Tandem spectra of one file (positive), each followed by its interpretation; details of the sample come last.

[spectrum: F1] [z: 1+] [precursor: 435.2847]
81.071(10) C6H9+ / 83.086(9) C6H11+ / 93.070(6) C7H9+ / 95.086(8) C7H11+ / 107.086(5) C8H11+ /
109.102(6) C8H13+ / 111.081(5) C7H11O+ / 119.086(5) C9H11+ / 121.040(100) C6H5N2O+ / 121.101(6) C9H13+ /
122.043(6) / 139.050(15) C6H7N2O2+ / 141.127(6) C9H17O+ / 357.261(14) / 417.275(59) C24H37N2O4+ /
418.278(21) / 435.285(76) C24H39N2O5+ (precursor)
Assignment: The ion is best explained as C24H39N2O5+. Elutes at 4.9 min.

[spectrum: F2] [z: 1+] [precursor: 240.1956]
79.055(7) C6H7+ / 81.071(34) C6H9+ / 83.086(21) C6H11+ / 85.102(30) C6H13+ / 93.070(18) C7H9+ /
95.086(60) C7H11+ / 96.089(6) / 97.065(8) C6H9O+ / 97.102(13) C7H13+ / 99.081(13) C6H11O+ /
107.086(13) C8H11+ / 109.101(47) C8H13+ / 111.081(6) C7H11O+ / 121.101(12) C9H13+ / 123.117(19) C9H15+ /
125.096(6) C8H13O+ / 131.085(6) C10H11+ / 135.117(10) C10H15+ / 149.133(14) C11H17+ / 165.163(7) C12H21+ /
183.174(100) C12H23O+ / 184.178(18) / 195.138(7) C12H19O2+ / 200.237(13) / 212.201(23) C13H26NO+ /
223.136(6) / 223.173(7) / 240.197(12) C14H26NO2+ (precursor)
Assignment: The ion is C14H26NO2+. Elutes at 4.8 min.

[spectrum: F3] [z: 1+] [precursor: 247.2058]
81.070(25) C6H9+ / 83.086(6) C6H11+ / 85.065(7) C5H9O+ / 93.070(12) C7H9+ / 95.086(28) C7H11+ /
105.070(12) C8H9+ / 107.086(17) C8H11+ / 109.102(34) C8H13+ / 111.081(6) C7H11O+ / 119.086(15) C9H11+ /
121.101(18) C9H13+ / 123.117(9) C9H15+ / 124.087(38) / 131.086(8) C10H11+ / 133.101(15) C10H13+ /
135.117(17) C10H15+ / 145.103(13) / 147.117(18) C11H15+ / 149.135(9) / 159.117(17) C12H15+ /
161.132(16) C12H17+ / 163.148(9) C12H19+ / 173.132(21) C13H17+ / 187.148(12) C14H19+ / 189.164(7) C14H21+ /
229.195(53) C17H25+ / 230.198(13) / 247.206(100) C17H27O+ (precursor)
Assignment: The ion is C17H27O+. Elutes at 5.2 min.

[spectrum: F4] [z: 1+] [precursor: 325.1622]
76.040(10) / 81.070(15) C6H9+ / 93.070(12) C7H9+ / 95.050(8) C6H7O+ / 95.086(21) C7H11+ /
97.065(8) C6H9O+ / 99.045(19) C5H7O2+ / 99.081(11) C6H11O+ / 107.086(13) C8H11+ / 109.065(10) C7H9O+ /
109.102(12) C8H13+ / 111.081(9) C7H11O+ / 112.076(10) / 119.086(8) C9H11+ / 121.103(12) /
123.082(10) / 125.098(10) / 133.103(8) / 135.081(8) C9H11O+ / 135.119(7) /
137.060(11) C8H9O2+ / 137.096(6) C9H13O+ / 149.060(19) C9H9O2+ / 149.098(7) / 163.114(7) /
251.200(14) / 291.202(6) / 325.162(100) C15H26NaO6+ (precursor)
Assignment: The ion is C15H26NaO6+. Another ion of the same compound would help confirm this. Elutes at 4.0 min.

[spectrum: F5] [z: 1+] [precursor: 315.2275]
76.040(31) C2H6NO2+ / 81.070(8) C6H9+ / 83.086(9) C6H11+ / 85.102(11) C6H13+ / 95.086(25) C7H11+ /
97.102(5) C7H13+ / 109.102(22) C8H13+ / 123.117(6) C9H15+ / 133.061(51) C4H9N2O3+ / 165.164(5) C12H21+ /
183.174(96) C12H23O+ / 184.178(16) / 212.201(71) C13H26NO+ / 213.204(13) / 240.196(100) C14H26NO2+ /
241.199(19) / 254.248(8)
Assignment: Ion C16H31N2O4+, likely [M+H]+ of C16H30N2O4; structure open. Elutes at 4.8 min.
Candidates for C16H30N2O4 [M+H]+, with the chance of each: 2-[[2-(dodecanoylamino)acetyl]amino]acetic acid, CCCCCCCCCCCC(=O)NCC(=O)NCC(=O)O 0.44 | none of these 0.56

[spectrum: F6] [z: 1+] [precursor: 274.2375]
120.102(7) C5H14NO2+ / 198.185(100) C12H24NO+ / 199.189(16)
Assignment: Ion C15H32NO3+, likely [M+H]+ of C15H31NO3; structure open. Likely class: Fatty Acyls. Elutes at 4.5 min.
Candidates for C15H31NO3 [M+H]+, with the chance of each: N-[2-(2-methoxyethoxy)ethyl]decanamide, CCCCCCCCCC(=O)NCCOCCOC 0.13 | none of these 0.87

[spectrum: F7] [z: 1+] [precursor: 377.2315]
81.071(31) C6H9+ / 85.065(19) C5H9O+ / 93.070(38) C7H9+ / 95.086(38) C7H11+ / 99.046(23) /
107.087(40) / 109.065(18) C7H9O+ / 109.102(28) C8H13+ / 119.086(23) C9H11+ / 121.101(25) C9H13+ /
123.081(23) C8H11O+ / 125.096(48) C8H13O+ / 127.112(20) C8H15O+ / 133.101(24) C10H13+ / 135.081(19) C9H11O+ /
135.117(20) C10H15+ / 147.117(27) C11H15+ / 149.096(22) C10H13O+ / 155.107(18) C9H15O2+ / 163.112(21) C11H15O+ /
165.130(18) / 238.221(36) / 274.193(22) C18H26O2+• / 309.188(18) / 327.199(30) /
345.216(20) / 359.224(24) / 377.233(100) C22H33O5+ (precursor)
Assignment: The ion is C22H33O5+. Elutes at 4.3 min.

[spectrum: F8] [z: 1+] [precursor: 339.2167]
81.070(46) C6H9+ / 93.070(32) C7H9+ / 95.086(55) C7H11+ / 97.066(22) / 99.045(38) /
105.070(26) C8H9+ / 107.086(43) C8H11+ / 109.066(24) / 109.102(38) C8H13+ / 111.081(42) C7H11O+ /
119.086(32) C9H11+ / 121.101(33) C9H13+ / 123.082(28) / 125.096(29) C8H13O+ / 133.101(25) C10H13+ /
135.082(22) / 139.075(38) C8H11O2+ / 147.117(27) C11H15+ / 149.096(25) C10H13O+ / 153.091(33) C9H13O2+ /
159.117(35) C12H15+ / 165.127(25) C11H17O+ / 267.174(28) C19H23O+ / 285.185(57) C19H25O2+ / 303.195(100) C19H27O3+ /
304.199(23) / 321.206(83) C19H29O4+ / 339.221(43)
Assignment: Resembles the [M+H-H2O]+ spectrum of FA 18:2;O3 (m/z 311.2217); the precursor differs by +CO. Ion formula C19H31O5+. The formula is firmer than the structure. Elutes at 4.4 min.

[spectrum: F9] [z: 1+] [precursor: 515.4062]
76.040(100) C2H6NO2+ / 81.070(6) C6H9+ / 83.086(5) C6H11+ / 85.102(8) C6H13+ / 89.060(6) /
95.086(14) C7H11+ / 109.102(12) C8H13+ / 183.174(18) C12H23O+ / 258.206(43) C14H28NO3+ / 259.209(7)
Assignment: The ion is C28H55N2O6+. Elutes at 5.0 min.
Candidates for C14H27NO3 [2M+H]+, with the chance of each: N-Lauroylglycine, CCCCCCCCCCCC(=O)NCC(=O)O 0.30 | none of these 0.70

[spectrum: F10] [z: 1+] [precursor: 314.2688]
81.070(20) C6H9+ / 83.086(7) C6H11+ / 93.070(17) C7H9+ / 95.086(21) C7H11+ / 97.102(10) C7H13+ /
105.034(7) C7H5O+ / 107.049(7) C7H7O+ / 107.087(13) / 109.102(12) C8H13+ / 115.087(15) /
116.071(16) C5H10NO2+ / 121.101(11) C9H13+ / 123.117(6) C9H15+ / 125.096(8) C8H13O+ / 135.117(9) C10H15+ /
149.060(27) / 187.075(15) / 212.201(100) C13H26NO+ / 213.204(10) / 226.180(18) C13H24NO2+ /
248.237(14) C17H30N+ / 252.232(7) C16H30NO+ / 276.237(9) / 278.248(75) C18H32NO+ / 279.253(18) /
296.258(15) C18H34NO2+ / 298.238(8) C17H32NO3+ / 314.270(23) C18H36NO3+ (precursor)
Assignment: Ion C18H36NO3+, likely [M+H]+ of C18H35NO3; structure open. Elutes at 4.2 min.

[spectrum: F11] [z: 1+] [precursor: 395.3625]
81.071(6) C6H9+ / 83.086(3) C6H11+ / 93.070(5) C7H9+ / 95.086(6) C7H11+ / 97.065(3) C6H9O+ /
97.102(3) C7H13+ / 105.070(3) C8H9+ / 107.086(5) C8H11+ / 109.102(5) C8H13+ / 119.086(3) C9H11+ /
121.101(5) C9H13+ / 123.081(3) C8H11O+ / 125.096(5) C8H13O+ / 180.175(5) C12H22N+ / 197.201(65) C12H25N2+ /
198.185(5) C12H24NO+ / 198.205(10) / 377.353(40) C24H45N2O+ / 378.356(13) / 395.363(100) C24H47N2O2+ (precursor)
Assignment: Ion formula probably C24H47N2O2+. Elutes at 5.0 min.

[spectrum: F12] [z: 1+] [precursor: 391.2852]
81.070(5) C6H9+ / 95.086(5) C7H11+ / 126.053(15) / 149.023(100) C8H5O3+ / 150.027(11) /
167.034(11) C8H7O4+ / 268.263(10) / 290.245(12) / 335.303(16)
Assignment: Ion C24H39O4+, likely [M+H]+ of C24H38O4; structure open. Likely class: Benzene and substituted derivatives. Elutes at 4.8 min.

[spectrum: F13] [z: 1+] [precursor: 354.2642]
79.055(7) C6H7+ / 81.070(20) C6H9+ / 83.086(12) C6H11+ / 93.070(14) C7H9+ / 95.086(24) C7H11+ /
97.102(7) C7H13+ / 99.081(7) C6H11O+ / 105.070(6) C8H9+ / 107.086(13) C8H11+ / 109.101(13) C8H13+ /
111.081(7) C7H11O+ / 119.086(7) C9H11+ / 121.101(15) C9H13+ / 123.117(6) C9H15+ / 125.096(7) C8H13O+ /
133.101(7) C10H13+ / 135.117(9) C10H15+ / 139.112(9) C9H15O+ / 147.117(8) C11H15+ / 149.132(7) C11H17+ /
151.112(6) C10H15O+ / 161.132(6) C12H17+ / 175.099(6) C11H13NO+• / 261.221(8) C18H29O+ / 276.232(5) C18H30NO+ /
277.221(9) / 294.243(19) C18H32NO2+ / 354.264(100) C20H36NO4+ (precursor)
Assignment: The ion is C20H36NO4+. Elutes at 5.1 min.

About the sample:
Listed for the study as a whole: Homo sapiens, environmental samples
Instrument: Orbitrap (Q-Exactive)
Study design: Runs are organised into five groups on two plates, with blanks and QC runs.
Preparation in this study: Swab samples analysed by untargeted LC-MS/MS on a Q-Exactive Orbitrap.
Material: swab
